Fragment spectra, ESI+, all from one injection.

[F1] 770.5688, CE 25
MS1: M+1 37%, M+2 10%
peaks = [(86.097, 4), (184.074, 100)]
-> Composition C43H81NO8P+; not identified further. Class: Glycerophospholipids. RT = 8.2 min.
Peak assignments: 86.097: C5H12N+; 184.074: C5H15NO4P+

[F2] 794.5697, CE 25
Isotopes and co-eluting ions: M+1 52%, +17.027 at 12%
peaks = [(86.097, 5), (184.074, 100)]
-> Likely formula C45H80NO8P ([M+H]+, ion C45H81NO8P+). Class: Glycerophospholipids. RT = 8.2 min.
Peak assignments: 86.097: C5H12N+; 184.074: C5H15NO4P+

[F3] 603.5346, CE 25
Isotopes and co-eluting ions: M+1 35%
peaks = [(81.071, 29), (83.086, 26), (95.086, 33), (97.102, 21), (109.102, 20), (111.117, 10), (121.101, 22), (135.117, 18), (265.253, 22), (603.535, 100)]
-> Composition C39H71O4+; not identified further. Class: Glycerolipids. RT = 8.3 min.
Peak assignments: 81.071: C6H9+; 83.086: C6H11+; 95.086: C7H11+; 97.102: C7H13+; 109.102: C8H13+; 111.117: C8H15+; 121.101: C9H13+; 135.117: C10H15+; 603.535: C39H71O4+ precursor

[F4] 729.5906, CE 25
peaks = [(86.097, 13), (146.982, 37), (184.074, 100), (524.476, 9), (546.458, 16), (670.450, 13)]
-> Lipid SM 36:2;O2 (C41H81N2O6P, [M+H]+); chains and positions are not fixed. RT = 8.3 min.
Peak assignments: 86.097: C5H12N+; 184.074: C5H15NO4P+

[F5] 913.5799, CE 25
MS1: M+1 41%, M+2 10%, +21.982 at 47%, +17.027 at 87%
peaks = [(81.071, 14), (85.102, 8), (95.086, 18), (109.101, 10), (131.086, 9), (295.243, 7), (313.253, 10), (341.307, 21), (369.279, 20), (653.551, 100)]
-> Lipid PI 40:5 (C49H85O13P, [M+H]+); chains and positions are not fixed. RT = 8.3 min.
Peak assignments: 81.071: C6H9+; 85.102: C6H13+; 95.086: C7H11+; 109.101: C8H13+; 131.086: C10H11+; 295.243: C22H31+; 341.307: C21H41O3+; 369.279: C18H42O5P+; 653.551: C36H78O7P+

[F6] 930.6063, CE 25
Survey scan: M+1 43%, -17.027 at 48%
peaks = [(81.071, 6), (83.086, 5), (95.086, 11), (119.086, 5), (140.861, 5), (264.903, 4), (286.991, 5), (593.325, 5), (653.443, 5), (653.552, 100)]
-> PI 40:5, C49H85O13P, [M+NH4]+; phosphatidylinositol by its class-specific fragments. RT = 8.3 min.
Peak assignments: 81.071: C6H9+; 83.086: C6H11+; 95.086: C7H11+; 119.086: C9H11+; 653.443: C33H66O10P+

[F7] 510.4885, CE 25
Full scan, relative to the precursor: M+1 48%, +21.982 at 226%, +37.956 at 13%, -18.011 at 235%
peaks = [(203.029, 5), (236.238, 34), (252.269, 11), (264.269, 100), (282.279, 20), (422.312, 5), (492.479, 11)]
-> ceramide; Cer 32:1;O2; C32H63NO3; [M+H]+. RT = 8.3 min.
Peak assignments: 236.238: C16H30N+; 492.479: C32H62NO2+ (H2O lost)

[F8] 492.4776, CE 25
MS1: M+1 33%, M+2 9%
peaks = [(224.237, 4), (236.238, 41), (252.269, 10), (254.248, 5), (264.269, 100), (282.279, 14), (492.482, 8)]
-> Level 3: Cer 32:1;O2 | C32H63NO3 | [M+H-H2O]+. Sum composition; the individual chains are not resolved. RT = 8.3 min.
Peak assignments: 236.238: C16H30N+; 492.482: C32H62NO2+ precursor

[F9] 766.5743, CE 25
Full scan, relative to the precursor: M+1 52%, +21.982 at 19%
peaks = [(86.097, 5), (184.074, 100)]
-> Lipid: PC O-36:5 (C44H80NO7P, [M+H]+). Only the total of carbons and double bonds is known. RT = 8.4 min.
Peak assignments: 86.097: C5H12N+; 184.074: C5H15NO4P+

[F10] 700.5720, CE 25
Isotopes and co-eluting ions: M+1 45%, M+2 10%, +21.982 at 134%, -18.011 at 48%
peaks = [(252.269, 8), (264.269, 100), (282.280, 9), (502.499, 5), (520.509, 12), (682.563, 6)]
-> Lipid: HexCer 18:1;O2/16:0 (C40H77NO8, [M+H]+). RT = 8.5 min.
Peak assignments: 502.499: C34H64NO+ (C6H14O7 lost); 682.563: C40H76NO7+ (H2O lost)

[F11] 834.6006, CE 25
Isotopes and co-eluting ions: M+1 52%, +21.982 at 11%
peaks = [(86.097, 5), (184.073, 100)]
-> Likely formula C48H84NO8P ([M+H]+, ion C48H85NO8P+). Class: Glycerophospholipids. RT = 8.5 min.
Peak assignments: 86.097: C5H12N+; 184.073: C5H15NO4P+

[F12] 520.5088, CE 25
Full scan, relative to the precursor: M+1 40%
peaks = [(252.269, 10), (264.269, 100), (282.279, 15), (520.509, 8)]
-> Level 3: Cer 18:1;O2/16:0 | C34H67NO3 | [M+H-H2O]+. Double-bond positions are not determined. RT = 8.5 min

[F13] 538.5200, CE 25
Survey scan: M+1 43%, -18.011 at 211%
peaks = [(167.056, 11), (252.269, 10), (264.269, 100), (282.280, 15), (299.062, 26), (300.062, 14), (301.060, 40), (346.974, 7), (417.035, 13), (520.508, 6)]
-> [M+H]+ of Cer 18:1;O2/16:0, C34H67NO3 (rule-based lipid annotation). Double-bond positions are not determined. RT = 8.5 min.
Peak assignments: 282.280: C18H36NO+

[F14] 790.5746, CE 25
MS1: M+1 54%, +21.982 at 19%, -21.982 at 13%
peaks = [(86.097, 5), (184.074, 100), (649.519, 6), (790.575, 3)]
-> ether phosphatidylcholine; PC O-38:7; C46H80NO7P; [M+H]+. RT = 8.6 min.
Peak assignments: 86.097: C5H12N+; 184.074: C5H15NO4P+; 649.519: C36H74O7P+ (C10H7N lost); 790.575: C46H81NO7P+ precursor

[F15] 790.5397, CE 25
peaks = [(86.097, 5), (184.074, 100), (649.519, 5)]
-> Composition C45H77NO8P+; not identified further. Class: Glycerophospholipids. RT = 8.6 min.
Peak assignments: 86.097: C5H12N+; 184.074: C5H15NO4P+

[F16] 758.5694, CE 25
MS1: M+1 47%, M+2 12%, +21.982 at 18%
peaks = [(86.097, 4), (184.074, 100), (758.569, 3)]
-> Lipid PC 34:2 (C42H80NO8P, [M+H]+); chains and positions are not fixed. RT = 8.6 min.
Peak assignments: 184.074: C5H15NO4P+; 758.569: C42H81NO8P+ precursor

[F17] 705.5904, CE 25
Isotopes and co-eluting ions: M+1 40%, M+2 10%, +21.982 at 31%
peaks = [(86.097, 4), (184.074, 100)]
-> Composition C39H82N2O6P+; not identified further. Class: Sphingolipids. RT = 8.6 min.
Peak assignments: 184.074: C5H15NO4P+

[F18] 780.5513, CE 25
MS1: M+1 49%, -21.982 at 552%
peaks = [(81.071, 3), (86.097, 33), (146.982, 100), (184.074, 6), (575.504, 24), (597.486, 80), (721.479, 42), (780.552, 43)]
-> Composition C42H80NNaO8P+; not identified further. Class: Glycerophospholipids. RT = 8.6 min.
Peak assignments: 86.097: C5H12N+; 146.982: C2H5NaO4P+; 575.504: C35H68NaO4+; 780.552: C42H80NNaO8P+ precursor

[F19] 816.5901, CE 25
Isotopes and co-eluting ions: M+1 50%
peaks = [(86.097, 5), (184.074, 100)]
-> Likely formula C48H82NO7P ([M+H]+, ion C48H83NO7P+). Class: Glycerophospholipids. RT = 8.7 min.
Peak assignments: 86.097: C5H12N+; 184.074: C5H15NO4P+

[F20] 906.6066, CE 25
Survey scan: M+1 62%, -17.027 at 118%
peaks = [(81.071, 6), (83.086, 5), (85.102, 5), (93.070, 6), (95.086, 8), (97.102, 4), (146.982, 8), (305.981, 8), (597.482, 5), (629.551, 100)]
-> Likely formula C47H85O13P ([M+NH4]+, ion C47H89NO13P+). Class: Glycerophospholipids. RT = 8.7 min.
Peak assignments: 81.071: C6H9+; 83.086: C6H11+; 85.102: C6H13+; 93.070: C7H9+; 95.086: C7H11+; 97.102: C7H13+; 629.551: C41H73O4+

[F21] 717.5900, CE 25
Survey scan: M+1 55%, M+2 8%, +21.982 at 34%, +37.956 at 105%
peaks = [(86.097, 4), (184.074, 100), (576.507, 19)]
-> SM 35:1;O2, C40H81N2O6P, [M+H]+; sphingomyelin by its class-specific fragments. RT = 8.7 min.
Peak assignments: 184.074: C5H15NO4P+

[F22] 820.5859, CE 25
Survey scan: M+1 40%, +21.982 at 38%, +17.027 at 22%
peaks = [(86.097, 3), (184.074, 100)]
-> Likely formula C47H82NO8P ([M+H]+, ion C47H83NO8P+). Class: Glycerophospholipids. RT = 8.7 min.
Peak assignments: 184.074: C5H15NO4P+

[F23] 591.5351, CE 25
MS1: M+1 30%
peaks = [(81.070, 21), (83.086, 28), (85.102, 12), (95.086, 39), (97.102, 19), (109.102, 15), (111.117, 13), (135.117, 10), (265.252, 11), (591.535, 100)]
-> Composition C38H71O4+; not identified further. Class: Glycerolipids. RT = 8.7 min.
Peak assignments: 81.070: C6H9+; 83.086: C6H11+; 85.102: C6H13+; 95.086: C7H11+; 97.102: C7H13+; 109.102: C8H13+; 111.117: C8H15+; 135.117: C10H15+; 591.535: C38H71O4+ precursor

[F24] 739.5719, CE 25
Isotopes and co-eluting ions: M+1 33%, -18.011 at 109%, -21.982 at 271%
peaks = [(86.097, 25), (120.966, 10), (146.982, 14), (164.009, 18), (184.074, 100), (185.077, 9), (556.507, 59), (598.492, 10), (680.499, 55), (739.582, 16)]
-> Composition C40H81N2NaO6P+; not identified further. Class: Sphingolipids. Another ion of the same compound would help confirm this. RT = 8.7 min.
Peak assignments: 86.097: C5H12N+; 164.009: C2H8NNaO4P+; 739.582: C40H81N2NaO6P+ precursor

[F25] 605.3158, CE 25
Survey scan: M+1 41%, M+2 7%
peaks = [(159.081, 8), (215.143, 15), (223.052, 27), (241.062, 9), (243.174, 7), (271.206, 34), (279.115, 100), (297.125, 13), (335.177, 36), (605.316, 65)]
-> Bis (2,4-di-tert-butylphenyl) pentaerythritol diphosphite, C33H50O6P2, [M+H]+, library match (level 2). SMILES CC(C)(C)c1ccc(OP2OCC3(CO2)COP(Oc2ccc(C(C)(C)C)cc2C(C)(C)C)OC3)c(C(C)(C)C)c1. RT = 8.7 min.
Peak assignments: 159.081: C11H11O+; 215.143: C15H19O+; 279.115: C8H25O6P2+; 335.177: C12H33O6P2+; 605.316: C33H51O6P2+ precursor

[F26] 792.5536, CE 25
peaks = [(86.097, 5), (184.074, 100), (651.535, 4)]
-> Ion formula probably C45H79NO8P+. RT = 8.8 min.
Peak assignments: 86.097: C5H12N+; 184.074: C5H15NO4P+

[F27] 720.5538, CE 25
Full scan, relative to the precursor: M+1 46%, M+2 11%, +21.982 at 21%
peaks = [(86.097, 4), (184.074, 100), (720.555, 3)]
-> Composition C39H79NO8P+; not identified further. Class: Glycerophospholipids. RT = 8.8 min.
Peak assignments: 184.074: C5H15NO4P+; 720.555: C39H79NO8P+ precursor

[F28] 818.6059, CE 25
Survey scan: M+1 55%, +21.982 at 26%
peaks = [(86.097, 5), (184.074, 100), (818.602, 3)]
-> Lipid: PC O-40:7 (C48H84NO7P, [M+H]+). Only the total of carbons and double bonds is known. RT = 8.8 min.
Peak assignments: 86.097: C5H12N+; 184.074: C5H15NO4P+; 818.602: C48H85NO7P+ precursor

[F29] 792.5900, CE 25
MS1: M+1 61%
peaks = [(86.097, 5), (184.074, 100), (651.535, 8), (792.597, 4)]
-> ether phosphatidylcholine; PC O-38:6; C46H82NO7P; [M+H]+. Sum composition; the individual chains are not resolved. RT = 8.8 min.
Peak assignments: 86.097: C5H12N+; 184.074: C5H15NO4P+; 651.535: C36H76O7P+ (C10H7N lost); 792.597: C46H83NO7P+ precursor

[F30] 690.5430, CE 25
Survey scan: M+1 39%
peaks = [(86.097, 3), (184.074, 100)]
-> Composition C38H77NO7P+; not identified further. Class: Glycerophospholipids. RT = 8.8 min.
Peak assignments: 184.074: C5H15NO4P+

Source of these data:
Source: Homo sapiens
Instrument: Thermo Q Exactive Orbitrap
This injection: material: renal cancer cells; method: positive ion mode; extract: methanol-chloroform lipid extraction; medium: DMEM with 10% fetal bovine serum; genotype: STBD1 knockdown (shSTBD1); strain: RCC4
Data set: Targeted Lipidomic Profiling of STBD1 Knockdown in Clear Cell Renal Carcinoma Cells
